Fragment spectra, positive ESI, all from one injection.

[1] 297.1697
109.0649 | 6% (C7H9O+)
145.1013 | 18% (C11H13+)
159.1171 | 18% (C12H15+)
163.1119 | 6% (C11H15O+)
169.1013 | 7% (C13H13+)
173.0963 | 15%
187.1120 | 100% (C13H15O+)
191.1069 | 9% (C12H15O2+)
193.1225 | 26% (C12H17O2+)
205.1227 | 85% (C13H17O2+ (loss of C3H8O3))
215.1071 | 18% (C14H15O2+ (loss of C2H10O3))
219.1384 | 19% (C14H19O2+ (loss of C2H6O3))
233.1175 | 70% (C14H17O3+ (loss of C2H8O2))
237.1484 | 14% (C14H21O3+ (loss of C2H4O2))
247.1332 | 14% (C15H19O3+ (loss of CH6O2))
261.1487 | 10% (C16H21O3+ (loss of 2 H2O))
265.1437 | 52% (C15H21O4+ (loss of CH4O))
297.1700 | 6% (C16H25O5+ (precursor))
ID: Composition C16H25O5+; not identified further. RT = 8.2 min

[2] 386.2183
195.1169 | 12% (C15H15+)
197.1326 | 10% (C15H17+)
213.1276 | 40%
215.1434 | 31%
217.0495 | 11%
223.1125 | 13% (C16H15O+)
241.1225 | 80% (C16H17O2+)
243.1384 | 11% (C16H19O2+)
259.1330 | 50% (C16H19O3+)
269.1172 | 46% (C17H17O3+)
273.1488 | 11% (C17H21O3+)
287.1277 | 100% (C17H19O4+ (loss of C2H13NO3))
301.1442 | 15% (C18H21O4+ (loss of CH11NO3))
305.1383 | 37% (C17H21O5+ (loss of C2H11NO2))
319.1540 | 55% (C18H23O5+ (loss of CH9NO2))
333.1703 | 15% (C19H25O5+ (loss of 2 H2O + NH3))
337.1651 | 22% (C18H25O6+ (loss of CH7NO))
351.1816 | 12% (C19H27O6+ (loss of H2O + NH3))
ID: C19H32NO7+; most likely C19H28O7 as [M+NH4]+. No structure assigned. RT = 8.2 min

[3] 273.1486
81.0702 | 18% (C6H9+)
93.0700 | 41% (C7H9+)
95.0856 | 31% (C7H11+)
105.0700 | 22% (C8H9+)
107.0857 | 39% (C8H11+)
123.0806 | 52% (C8H11O+)
143.0859 | 17% (C11H11+)
145.1015 | 17% (C11H13+)
151.0756 | 100% (C9H11O2+)
153.0912 | 50% (C9H13O2+)
171.0806 | 18% (C12H11O+)
177.0913 | 25% (C11H13O2+ (loss of C6H8O))
199.1483 | 22% (C15H19+ (loss of C2H2O3))
217.1590 | 25% (C15H21O+ (loss of C2O2))
227.1435 | 29% (C16H19O+ (loss of CH2O2))
245.1539 | 28% (C16H21O2+ (loss of CO))
255.1382 | 22% (C17H19O2+ (loss of H2O))
273.1485 | 72% (C17H21O3+ (precursor))
ID: Composition C17H21O3+; not identified further. RT = 8.1 min

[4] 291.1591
93.0700 | 21% (C7H9+)
107.0856 | 19% (C8H11+)
123.0806 | 17% (C8H11O+)
129.0184 | 26% (C5H5O4+)
143.0342 | 10% (C6H7O4+)
143.0857 | 11% (C11H11+)
151.0756 | 56% (C9H11O2+)
153.0912 | 81% (C9H13O2+)
157.0499 | 13% (C7H9O4+)
171.0807 | 13% (C12H11O+)
177.0912 | 12% (C11H13O2+)
185.0809 | 14% (C9H13O4+)
199.1483 | 20% (C15H19+ (loss of C2H4O4))
217.1591 | 22% (C15H21O+ (loss of C2H2O3))
227.1434 | 28% (C16H19O+ (loss of CH2O2 + H2O))
245.1538 | 100% (C16H21O2+ (loss of CH2O2))
273.1487 | 37% (C17H21O3+ (loss of H2O))
291.1591 | 64% (C17H23O4+ (precursor))
ID: Composition C17H23O4+; not identified further. RT = 8.1 min

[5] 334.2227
93.0700 | 19% (C7H9+)
95.0856 | 24% (C7H11+)
147.1170 | 20% (C11H15+)
171.0290 | 23% (C7H7O5+)
171.1170 | 37% (C13H15+)
173.1328 | 37% (C13H17+)
189.1275 | 56% (C13H17O+)
207.1380 | 23% (C13H19O2+)
217.1227 | 100% (C14H17O2+)
221.1539 | 32% (C14H21O2+)
235.1331 | 75% (C14H19O3+ (loss of C2H13NO3))
243.1382 | 34%
249.1487 | 50% (C15H21O3+ (loss of CH11NO3))
253.1434 | 18% (C14H21O4+ (loss of C2H11NO2))
267.1592 | 80% (C15H23O4+ (loss of CH9NO2))
299.1854 | 32% (C16H27O5+ (loss of H2O + NH3))
306.1696 | 23%
316.1914 | 26%
ID: C16H32NO6+; most likely C16H28O6 as [M+NH4]+. No structure assigned. RT = 8.3 min

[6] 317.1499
161.0963 | 1%
172.1123 | 4%
200.1077 | 27% (C13H14NO+)
207.1018 | 2%
214.1236 | 5% (C14H16NO+)
215.1183 | 48% (C13H15N2O+)
226.0864 | 2%
228.0897 | 5%
229.1354 | 2%
230.1055 | 1%
242.1178 | 36% (C15H16NO2+ (loss of C2H5NO2))
243.1130 | 50% (C14H15N2O2+ (loss of C3H6O2))
256.0842 | 2%
257.1291 | 8% (C15H17N2O2+ (loss of C2H4O2))
285.1234 | 100% (C16H17N2O3+ (loss of CH4O))
299.1994 | 1%
317.1485 | 17% (C17H21N2O4+ (precursor))
ID: Composition C17H21N2O4+; not identified further. RT = 8.2 min

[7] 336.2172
81.0701 | 14% (C6H9+)
95.0858 | 12% (C7H11+)
101.0599 | 25% (C5H9O2+)
107.0492 | 12% (C7H7O+)
109.0649 | 16% (C7H9O+)
109.1015 | 11% (C8H13+)
129.0184 | 50% (C5H5O4+)
137.0600 | 92% (C8H9O2+)
143.0343 | 18% (C6H7O4+)
169.0862 | 27% (C9H13O3+)
185.0813 | 38% (C9H13O4+)
201.1120 | 37% (C10H17O4+)
223.1137 | 14%
245.1539 | 16% (C16H21O2+ (loss of C3H9NO2))
291.1592 | 26% (C17H23O4+ (loss of C2H7N))
304.1190 | 12%
304.1569 | 15%
336.2180 | 100% (C19H30NO4+ (precursor))
ID: Composition C19H30NO4+; not identified further. RT = 8.1 min

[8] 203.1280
79.0545 | 2%
83.0857 | 100% (C6H11+)
93.0700 | 5% (C7H9+)
95.0856 | 3%
97.0648 | 3%
111.0445 | 2%
111.0805 | 77% (C7H11O+ (loss of C3H8O3))
115.0754 | 1%
121.0649 | 4% (C8H9O+ (loss of C2H10O3))
125.0962 | 4% (C8H13O+ (loss of C2H6O3))
129.0183 | 3%
129.0911 | 5% (C7H13O2+ (loss of C3H6O2))
139.0529 | 2%
139.0755 | 43% (C8H11O2+ (loss of C2H8O2))
143.1068 | 18% (C8H15O2+ (loss of C2H4O2))
157.0861 | 39% (C8H13O3+ (loss of C2H6O))
171.1016 | 6% (C9H15O3+ (loss of CH4O))
189.1123 | 75% (C9H17O4+ (loss of CH2))
ID: C10H19O4+; most likely C10H18O4 as [M+H]+. No structure assigned. Likely class: Fatty Acyls. RT = 8.2 min.
Possible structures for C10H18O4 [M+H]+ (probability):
- 8-ethoxy-8-oxooctanoic acid, CCOC(=O)CCCCCCC(=O)O 0.18
- Dimethyl suberate, COC(=O)CCCCCCC(=O)OC 0.13
- Sebacic acid, O=C(O)CCCCCCCCC(=O)O 0.09
- COC(=O)CCCCCCCC(=O)O 0.08
- other 0.52

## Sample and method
Source given for the study: environmental samples
Instrument: Q Exactive
Sample: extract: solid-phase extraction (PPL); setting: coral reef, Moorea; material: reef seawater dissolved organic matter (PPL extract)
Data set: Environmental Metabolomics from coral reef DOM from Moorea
